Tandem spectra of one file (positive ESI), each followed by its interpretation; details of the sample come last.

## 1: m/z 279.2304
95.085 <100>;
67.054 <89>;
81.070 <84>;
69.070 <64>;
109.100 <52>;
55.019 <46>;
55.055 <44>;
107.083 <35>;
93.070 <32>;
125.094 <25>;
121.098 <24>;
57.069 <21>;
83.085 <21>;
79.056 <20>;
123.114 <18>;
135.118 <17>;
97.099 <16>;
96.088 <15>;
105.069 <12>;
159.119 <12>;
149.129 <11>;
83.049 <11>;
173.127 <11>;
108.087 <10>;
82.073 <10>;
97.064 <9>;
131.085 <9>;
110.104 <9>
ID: Composition C18H31O2+; not identified further. Confidence 1.00. Retention time: 2126 s.
Peaks: 55.019: C3H3O+; 55.055: C4H7+; 57.069: C4H9+; 67.054: C5H7+; 69.070: C5H9+; 81.070: C6H9+ loss of C12H22O2; 83.049: C5H7O+ loss of C13H24O; 83.085: C6H11+ loss of C12H20O2; 93.070: C7H9+ loss of C11H22O2; 95.085: C7H11+ loss of C11H20O2; 97.064: C6H9O+ loss of C12H22O; 105.069: C8H9+ loss of C10H22O2; 109.100: C8H13+ loss of C10H18O2

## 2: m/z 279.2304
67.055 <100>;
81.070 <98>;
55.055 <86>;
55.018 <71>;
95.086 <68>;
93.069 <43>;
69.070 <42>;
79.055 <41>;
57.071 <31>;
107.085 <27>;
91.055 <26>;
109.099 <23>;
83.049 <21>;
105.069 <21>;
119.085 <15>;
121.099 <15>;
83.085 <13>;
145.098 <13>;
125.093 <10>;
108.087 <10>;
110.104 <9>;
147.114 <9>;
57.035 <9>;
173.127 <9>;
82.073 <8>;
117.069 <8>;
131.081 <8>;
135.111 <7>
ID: Composition C18H31O2+; not identified further. Confidence 1.00. Retention time: 2126 s.
Peaks: 55.018: C3H3O+; 55.055: C4H7+; 57.071: C4H9+; 67.055: C5H7+; 69.070: C5H9+; 79.055: C6H7+; 81.070: C6H9+ loss of C12H22O2; 83.049: C5H7O+ loss of C13H24O; 83.085: C6H11+ loss of C12H20O2; 91.055: C7H7+ loss of C11H24O2; 93.069: C7H9+ loss of C11H22O2; 95.086: C7H11+ loss of C11H20O2; 105.069: C8H9+ loss of C10H22O2; 107.085: C8H11+ loss of C10H20O2; 109.099: C8H13+ loss of C10H18O2; 117.069: C9H9+ loss of C9H22O2; 119.085: C9H11+ loss of C9H20O2

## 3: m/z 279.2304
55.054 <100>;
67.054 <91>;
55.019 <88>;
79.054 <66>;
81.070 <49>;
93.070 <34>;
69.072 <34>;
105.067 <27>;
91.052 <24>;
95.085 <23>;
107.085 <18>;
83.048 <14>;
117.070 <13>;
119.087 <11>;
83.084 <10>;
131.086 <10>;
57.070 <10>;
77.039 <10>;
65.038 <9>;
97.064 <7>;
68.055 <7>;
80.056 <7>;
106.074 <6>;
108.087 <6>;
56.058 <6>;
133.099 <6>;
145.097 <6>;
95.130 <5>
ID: Composition C18H31O2+; not identified further. Confidence 1.00. Retention time: 2127 s.
Peaks: 55.019: C3H3O+; 55.054: C4H7+; 57.070: C4H9+; 65.038: C5H5+; 67.054: C5H7+; 77.039: C6H5+; 79.054: C6H7+; 81.070: C6H9+ loss of C12H22O2; 83.048: C5H7O+ loss of C13H24O; 83.084: C6H11+ loss of C12H20O2; 91.052: C7H7+ loss of C11H24O2; 93.070: C7H9+ loss of C11H22O2; 95.085: C7H11+ loss of C11H20O2; 97.064: C6H9O+ loss of C12H22O; 107.085: C8H11+ loss of C10H20O2; 117.070: C9H9+ loss of C9H22O2

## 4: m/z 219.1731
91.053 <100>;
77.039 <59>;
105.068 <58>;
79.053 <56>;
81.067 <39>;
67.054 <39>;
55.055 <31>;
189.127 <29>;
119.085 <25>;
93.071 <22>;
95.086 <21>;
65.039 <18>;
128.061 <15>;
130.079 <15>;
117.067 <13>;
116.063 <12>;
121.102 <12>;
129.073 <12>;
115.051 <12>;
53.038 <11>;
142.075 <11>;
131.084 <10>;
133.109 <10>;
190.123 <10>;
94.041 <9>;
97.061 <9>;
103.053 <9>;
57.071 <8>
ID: Composition C15H23O+; not identified further. Confidence 1.00. Retention time: 2128 s.
Peaks: 53.038: C4H5+ loss of C11H18O; 55.055: C4H7+ loss of C11H16O; 57.071: C4H9+ loss of C11H14O; 65.039: C5H5+ loss of C10H18O; 67.054: C5H7+ loss of C10H16O; 77.039: C6H5+ loss of C9H18O; 79.053: C6H7+ loss of C9H16O; 91.053: C7H7+ loss of C8H16O; 93.071: C7H9+ loss of C8H14O; 95.086: C7H11+ loss of C8H12O; 103.053: C8H7+ loss of C7H16O; 105.068: C8H9+ loss of C7H14O; 119.085: C9H11+ loss of C6H12O; 189.127: C13H17O+ loss of C2H6

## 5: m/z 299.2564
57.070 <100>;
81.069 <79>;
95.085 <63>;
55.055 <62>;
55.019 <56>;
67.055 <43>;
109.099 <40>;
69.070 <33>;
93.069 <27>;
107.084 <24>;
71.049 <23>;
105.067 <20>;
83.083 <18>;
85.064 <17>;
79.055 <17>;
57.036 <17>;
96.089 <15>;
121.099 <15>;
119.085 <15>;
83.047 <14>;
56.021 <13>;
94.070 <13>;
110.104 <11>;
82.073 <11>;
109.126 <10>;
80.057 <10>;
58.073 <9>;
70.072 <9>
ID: Likely formula C18H34O3 ([M+H]+, ion C18H35O3+). Confidence 0.90. Retention time: 2128 s.
Peaks: 55.019: C3H3O+; 55.055: C4H7+; 57.070: C4H9+; 67.055: C5H7+; 69.070: C5H9+; 71.049: C4H7O+; 79.055: C6H7+; 81.069: C6H9+; 85.064: C5H9O+; 93.069: C7H9+; 95.085: C7H11+; 107.084: C8H11+ loss of C10H24O3; 119.085: C9H11+ loss of C9H24O3

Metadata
Source: Sarcandra hainanensis
Mass spectrometer: 6520B Q-TOF LC/MS
Sample: material: plant extract
Project: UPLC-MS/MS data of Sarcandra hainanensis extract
